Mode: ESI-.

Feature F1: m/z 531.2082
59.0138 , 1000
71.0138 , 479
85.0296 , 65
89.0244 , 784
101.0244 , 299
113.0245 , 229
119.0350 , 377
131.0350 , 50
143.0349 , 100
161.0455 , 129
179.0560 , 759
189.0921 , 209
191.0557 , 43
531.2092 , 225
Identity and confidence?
Ion formula C24H35O13-; adduct and structure open. CE 27.5.
Peak formulas, by exact mass: 59.0138 C2H3O2- | 71.0138 C3H3O2- | 85.0296 C4H5O2- | 89.0244 C3H5O3- | 101.0244 C4H5O3- | 113.0245 C5H5O3- | 119.0350 C4H7O4- | 131.0350 C5H7O4- | 143.0349 C6H7O4- | 161.0455 C6H9O5- | 179.0560 C6H11O6- | 189.0921 C12H13O2- | 191.0557 C7H11O6- | 531.2092 C24H35O13- precursor

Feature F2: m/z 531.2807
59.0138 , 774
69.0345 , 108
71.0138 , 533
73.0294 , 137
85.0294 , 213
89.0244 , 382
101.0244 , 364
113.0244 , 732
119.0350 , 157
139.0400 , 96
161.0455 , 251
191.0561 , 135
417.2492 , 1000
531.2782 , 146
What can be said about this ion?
Ion formula C26H43O11-; adduct and structure open. CE 27.5.
Peak formulas, by exact mass: 59.0138 C2H3O2- | 69.0345 C4H5O- | 71.0138 C3H3O2- | 73.0294 C3H5O2- | 85.0294 C4H5O2- | 89.0244 C3H5O3- | 101.0244 C4H5O3- | 113.0244 C5H5O3- | 119.0350 C4H7O4- | 139.0400 C7H7O3- | 161.0455 C6H9O5- | 191.0561 C7H11O6- | 417.2492 C21H37O8- | 531.2782 C26H43O11- precursor

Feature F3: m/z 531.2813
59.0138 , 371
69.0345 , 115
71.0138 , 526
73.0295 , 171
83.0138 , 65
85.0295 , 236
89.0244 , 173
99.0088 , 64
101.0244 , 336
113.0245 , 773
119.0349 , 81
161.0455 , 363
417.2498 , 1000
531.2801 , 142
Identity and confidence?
Ion formula C26H43O11-; adduct and structure open. CE 27.5.
Peak formulas, by exact mass: 59.0138 C2H3O2- | 69.0345 C4H5O- | 71.0138 C3H3O2- | 73.0295 C3H5O2- | 83.0138 C4H3O2- | 85.0295 C4H5O2- | 89.0244 C3H5O3- | 99.0088 C4H3O3- | 101.0244 C4H5O3- | 113.0245 C5H5O3- | 119.0349 C4H7O4- | 161.0455 C6H9O5- | 417.2498 C21H37O8- | 531.2801 C26H43O11- precursor

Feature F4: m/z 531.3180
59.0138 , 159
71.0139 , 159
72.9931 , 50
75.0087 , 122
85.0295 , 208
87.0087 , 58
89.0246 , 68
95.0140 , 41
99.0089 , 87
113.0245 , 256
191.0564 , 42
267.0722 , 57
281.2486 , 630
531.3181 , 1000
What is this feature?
Likely formula C27H48O10 ([M-H]-, ion C27H47O10-). CE 27.5.
Possible structures for C27H48O10 [M-H]- (probability): CCCCCCCCC=CCCCCCCCC(=O)OCC(O)COC1OC(C(=O)O)C(O)C(O)C1O (in silico) 0.08 | CCCCCCCCC=CCCCCCCCC(=O)OCC(CO)OC1OC(C(=O)O)C(O)C(O)C1O (in silico) 0.05 | CCCCCCCCC=CCCCCCCCC(=O)OC(CO)COC1OC(C(=O)O)C(O)C(O)C1O (in silico) 0.04 | none of these 0.83
Peak formulas, by exact mass: 59.0138 C2H3O2- | 71.0139 C3H3O2- | 72.9931 C2HO3- | 75.0087 C2H3O3- | 85.0295 C4H5O2- | 87.0087 C3H3O3- | 89.0246 C3H5O3- | 95.0140 C5H3O2- | 99.0089 C4H3O3- | 113.0245 C5H5O3- | 191.0564 C7H11O6- | 267.0722 C9H15O9- | 281.2486 C18H33O2- | 531.3181 C27H47O10- precursor

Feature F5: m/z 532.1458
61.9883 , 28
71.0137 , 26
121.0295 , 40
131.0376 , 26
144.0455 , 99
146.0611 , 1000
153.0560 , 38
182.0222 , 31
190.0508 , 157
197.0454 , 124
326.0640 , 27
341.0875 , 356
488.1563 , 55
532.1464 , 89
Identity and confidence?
Best formula C25H27NO12 as [M-H]-; not identified further. CE 27.5.
Peak formulas, by exact mass: 121.0295 C7H5O2- | 144.0455 C9H6NO- | 146.0611 C9H8NO- | 190.0508 C10H8NO3- | 197.0454 C9H9O5- | 341.0875 C15H17O9- | 488.1563 C24H26NO10- | 532.1464 C25H26NO12- precursor

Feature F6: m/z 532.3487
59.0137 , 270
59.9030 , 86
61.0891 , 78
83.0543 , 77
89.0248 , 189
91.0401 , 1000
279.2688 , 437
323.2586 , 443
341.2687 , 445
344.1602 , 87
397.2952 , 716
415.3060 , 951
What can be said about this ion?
The ion is best explained as C27H50NO9-. CE 27.5.
Peak formulas, by exact mass: 59.0137 C2H3O2- | 89.0248 C3H5O3- | 91.0401 C3H7O3- | 279.2688 C19H35O- | 323.2586 C20H35O3- | 341.2687 C20H37O4- | 397.2952 C23H41O5- | 415.3060 C23H43O6-

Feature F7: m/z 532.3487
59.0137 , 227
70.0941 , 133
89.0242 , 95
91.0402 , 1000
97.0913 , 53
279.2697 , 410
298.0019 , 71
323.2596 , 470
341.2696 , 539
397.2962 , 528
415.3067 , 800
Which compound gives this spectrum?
Formula only (level 4): ion C27H50NO9-; adduct uncertain. CE 27.5.
Peak formulas, by exact mass: 59.0137 C2H3O2- | 89.0242 C3H5O3- | 91.0402 C3H7O3- | 279.2697 C19H35O- | 323.2596 C20H35O3- | 341.2696 C20H37O4- | 397.2962 C23H41O5- | 415.3067 C23H43O6-

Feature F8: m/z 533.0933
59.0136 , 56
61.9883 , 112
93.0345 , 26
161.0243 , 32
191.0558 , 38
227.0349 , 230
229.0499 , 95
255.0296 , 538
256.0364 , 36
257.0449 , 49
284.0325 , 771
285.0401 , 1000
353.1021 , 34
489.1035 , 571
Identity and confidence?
Ion formula C24H21O14-; adduct and structure open. CE 27.5.
Peak formulas, by exact mass: 59.0136 C2H3O2- | 227.0349 C13H7O4- | 229.0499 C13H9O4- | 257.0449 C14H9O5- | 284.0325 C15H8O6-• | 285.0401 C15H9O6- | 489.1035 C23H21O12-

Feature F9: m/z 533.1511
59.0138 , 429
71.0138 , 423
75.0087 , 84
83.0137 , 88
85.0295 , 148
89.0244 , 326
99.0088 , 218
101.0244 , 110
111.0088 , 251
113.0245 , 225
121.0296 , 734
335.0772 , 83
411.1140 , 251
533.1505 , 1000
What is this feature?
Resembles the [M-H]- spectrum of 6-(3-benzoyloxy-2-hydroxypropoxy)-3,4,5-trihydroxyoxane-2-carboxylic acid (O=C(OCC(O)COC1OC(C(=O)O)C(O)C(O)C1O)c1ccccc1, m/z 371.0984); the precursor differs by +C6H10O5. Ion C22H29O15-, neutral C22H30O15. Treat the relationship as a lead only. CE 27.5.
Peak formulas, by exact mass: 59.0138 C2H3O2- | 71.0138 C3H3O2- | 75.0087 C2H3O3- | 83.0137 C4H3O2- | 85.0295 C4H5O2- | 89.0244 C3H5O3- | 99.0088 C4H3O3- | 111.0088 C5H3O3- | 113.0245 C5H5O3- | 121.0296 C7H5O2- | 411.1140 C15H23O13- | 533.1505 C22H29O15- precursor

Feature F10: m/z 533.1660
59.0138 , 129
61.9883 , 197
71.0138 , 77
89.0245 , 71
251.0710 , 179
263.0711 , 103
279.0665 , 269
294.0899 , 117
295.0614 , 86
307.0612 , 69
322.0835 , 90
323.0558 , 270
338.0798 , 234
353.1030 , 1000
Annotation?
Ion formula C26H29O12-; adduct and structure open. CE 27.5.
Peak formulas, by exact mass: 59.0138 C2H3O2- | 71.0138 C3H3O2- | 89.0245 C3H5O3- | 251.0710 C16H11O3- | 263.0711 C17H11O3- | 279.0665 C17H11O4- | 294.0899 C18H14O4-• | 295.0614 C17H11O5- | 307.0612 C18H11O5- | 323.0558 C18H11O6- | 338.0798 C19H14O6-• | 353.1030 C20H17O6-

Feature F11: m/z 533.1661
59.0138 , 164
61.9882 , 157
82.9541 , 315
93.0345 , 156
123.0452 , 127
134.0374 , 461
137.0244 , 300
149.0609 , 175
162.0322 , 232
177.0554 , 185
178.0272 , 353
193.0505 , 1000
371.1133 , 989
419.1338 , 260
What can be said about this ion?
Ion formula C26H29O12-; adduct and structure open. CE 27.5.
Peak formulas, by exact mass: 59.0138 C2H3O2- | 93.0345 C6H5O- | 123.0452 C7H7O2- | 134.0374 C8H6O2-• | 137.0244 C7H5O3- | 149.0609 C9H9O2- | 162.0322 C9H6O3-• | 177.0554 C10H9O3- | 178.0272 C9H6O4-• | 193.0505 C10H9O4- | 371.1133 C20H19O7- | 419.1338 C21H23O9-

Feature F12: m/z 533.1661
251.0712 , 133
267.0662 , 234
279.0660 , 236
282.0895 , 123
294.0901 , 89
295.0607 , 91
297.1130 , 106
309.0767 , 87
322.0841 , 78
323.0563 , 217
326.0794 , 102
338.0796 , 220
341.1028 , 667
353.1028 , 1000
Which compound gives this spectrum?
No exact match. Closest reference: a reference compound, COc1cc(C2Oc3c(OC)cc(C=CC(=O)OC4CC(O)(C(=O)O)CC(O)C4O)cc3C2CO)ccc1O ([M-H]- 545.1664), shifted by -12.0000 (-C). That gives C26H30O12 ([M-H]-). Treat the relationship as a lead only. CE 27.5.
Peak formulas, by exact mass: 251.0712 C16H11O3- | 267.0662 C16H11O4- | 279.0660 C17H11O4- | 282.0895 C17H14O4-• | 295.0607 C17H11O5- | 297.1130 C18H17O4- | 309.0767 C18H13O5- | 323.0563 C18H11O6- | 326.0794 C18H14O6-• | 338.0796 C19H14O6-• | 341.1028 C19H17O6- | 353.1028 C20H17O6-

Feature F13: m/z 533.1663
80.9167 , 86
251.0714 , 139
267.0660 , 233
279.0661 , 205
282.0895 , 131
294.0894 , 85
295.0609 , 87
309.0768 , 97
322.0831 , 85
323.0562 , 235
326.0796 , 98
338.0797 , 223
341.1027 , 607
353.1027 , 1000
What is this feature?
Level 3: related to the [M-H]- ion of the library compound, COc1cc(C2Oc3c(OC)cc(C=CC(=O)OC4CC(O)(C(=O)O)CC(O)C4O)cc3C2CO)ccc1O, with -C (-12.0000 Da). Formula C26H30O12, [M-H]-. The scaffold is a hypothesis. CE 27.5.
Peak formulas, by exact mass: 251.0714 C16H11O3- | 267.0660 C16H11O4- | 279.0661 C17H11O4- | 282.0895 C17H14O4-• | 295.0609 C17H11O5- | 309.0768 C18H13O5- | 323.0562 C18H11O6- | 338.0797 C19H14O6-• | 341.1027 C19H17O6- | 353.1027 C20H17O6-

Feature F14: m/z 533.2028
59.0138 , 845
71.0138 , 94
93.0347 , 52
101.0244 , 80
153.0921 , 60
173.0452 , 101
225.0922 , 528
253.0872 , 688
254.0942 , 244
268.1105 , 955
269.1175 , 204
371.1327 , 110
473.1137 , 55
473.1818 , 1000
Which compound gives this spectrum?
Ion formula probably C27H33O11-. CE 27.5.
Peak formulas, by exact mass: 59.0138 C2H3O2- | 71.0138 C3H3O2- | 93.0347 C6H5O- | 101.0244 C4H5O3- | 153.0921 C9H13O2- | 173.0452 C7H9O5- | 225.0922 C15H13O2- | 253.0872 C16H13O3- | 254.0942 C16H14O3-• | 268.1105 C17H16O3-• | 269.1175 C17H17O3- | 473.1818 C25H29O9-

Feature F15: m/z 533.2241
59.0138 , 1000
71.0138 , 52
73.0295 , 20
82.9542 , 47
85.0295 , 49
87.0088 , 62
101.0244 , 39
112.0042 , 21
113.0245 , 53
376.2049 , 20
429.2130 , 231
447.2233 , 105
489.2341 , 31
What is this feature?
The ion is best explained as C24H37O13-. CE 27.5.
Peak formulas, by exact mass: 59.0138 C2H3O2- | 71.0138 C3H3O2- | 85.0295 C4H5O2- | 87.0088 C3H3O3- | 113.0245 C5H5O3- | 429.2130 C21H33O9- | 447.2233 C21H35O10-

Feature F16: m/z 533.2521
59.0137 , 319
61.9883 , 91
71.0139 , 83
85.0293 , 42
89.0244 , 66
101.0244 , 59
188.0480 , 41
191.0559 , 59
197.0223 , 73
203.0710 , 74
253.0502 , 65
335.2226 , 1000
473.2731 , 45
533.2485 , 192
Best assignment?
Likely formula C26H42O9 ([M+Cl]-, ion C26H42ClO9-). CE 27.5.
Possible structures for C26H42O9 [M+Cl]- (probability): CC1(C(=O)OC2OC(CO)C(O)C(O)C2O)CCCC2(C)C3CCC4CC3(CCC12)CC4(O)CO 0.23 | CC1(C(O)CO)CC=C2C(CCC3C(C)(C(=O)OC4OC(CO)C(O)C(O)C4O)CCCC23C)C1 0.14 | CC1(C(=O)OC2OC(CO)C(O)C(O)C2O)CCCC2(C)C1CC(O)C13CC(CO)C(CCC21)C3 0.04 | none of these 0.59
Peak formulas, by exact mass: 59.0137 C2H3O2- | 71.0139 C3H3O2- | 85.0293 C4H5O2- | 89.0244 C3H5O3- | 101.0244 C4H5O3- | 191.0559 C7H11O6- | 197.0223 C6H10ClO5- | 203.0710 C12H11O3- | 253.0502 C15H9O4- | 335.2226 C20H31O4- | 533.2485 C26H42ClO9- precursor

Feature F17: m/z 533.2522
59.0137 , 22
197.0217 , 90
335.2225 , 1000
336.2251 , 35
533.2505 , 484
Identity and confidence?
Likely formula C26H42O9 ([M+Cl]-, ion C26H42ClO9-). Class: Prenol lipids. CE 27.5.
Possible structures for C26H42O9 [M+Cl]- (probability): CC1(C(=O)OC2OC(CO)C(O)C(O)C2O)CCCC2(C)C3CCC4CC3(CCC12)CC4(O)CO 0.24 | CC1(C(O)CO)CC=C2C(CCC3C(C)(C(=O)OC4OC(CO)C(O)C(O)C4O)CCCC23C)C1 0.14 | CC1(C(=O)OC2OC(CO)C(O)C(O)C2O)CCCC2(C)C1CC(O)C13CC(CO)C(CCC21)C3 0.04 | none of these 0.58
Peak formulas, by exact mass: 197.0217 C6H10ClO5- | 335.2225 C20H31O4- | 533.2505 C26H42ClO9- precursor

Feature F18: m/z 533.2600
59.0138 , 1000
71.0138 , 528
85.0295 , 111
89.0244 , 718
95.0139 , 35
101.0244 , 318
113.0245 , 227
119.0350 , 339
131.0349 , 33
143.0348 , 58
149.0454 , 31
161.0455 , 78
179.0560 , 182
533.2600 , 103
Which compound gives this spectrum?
Ion formula C25H41O12-; adduct and structure open. CE 27.5.
Peak formulas, by exact mass: 59.0138 C2H3O2- | 71.0138 C3H3O2- | 85.0295 C4H5O2- | 89.0244 C3H5O3- | 101.0244 C4H5O3- | 113.0245 C5H5O3- | 119.0350 C4H7O4- | 143.0348 C6H7O4- | 161.0455 C6H9O5- | 179.0560 C6H11O6- | 533.2600 C25H41O12- precursor

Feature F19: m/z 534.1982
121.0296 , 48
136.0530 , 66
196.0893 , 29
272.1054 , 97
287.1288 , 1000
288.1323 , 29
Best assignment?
Ion C26H32NO11-; neutral C26H33NO11, RDBE 11; structure open. CE 27.5.
Peak formulas, by exact mass: 121.0296 C7H5O2- | 287.1288 C17H19O4-

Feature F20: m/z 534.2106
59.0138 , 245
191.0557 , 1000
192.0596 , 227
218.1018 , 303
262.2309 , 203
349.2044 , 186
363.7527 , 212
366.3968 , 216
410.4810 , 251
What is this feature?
Unassigned. CE 27.5.

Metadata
Source given for the study: Stemona japonica
Mass spectrometer: Q Exactive
Title: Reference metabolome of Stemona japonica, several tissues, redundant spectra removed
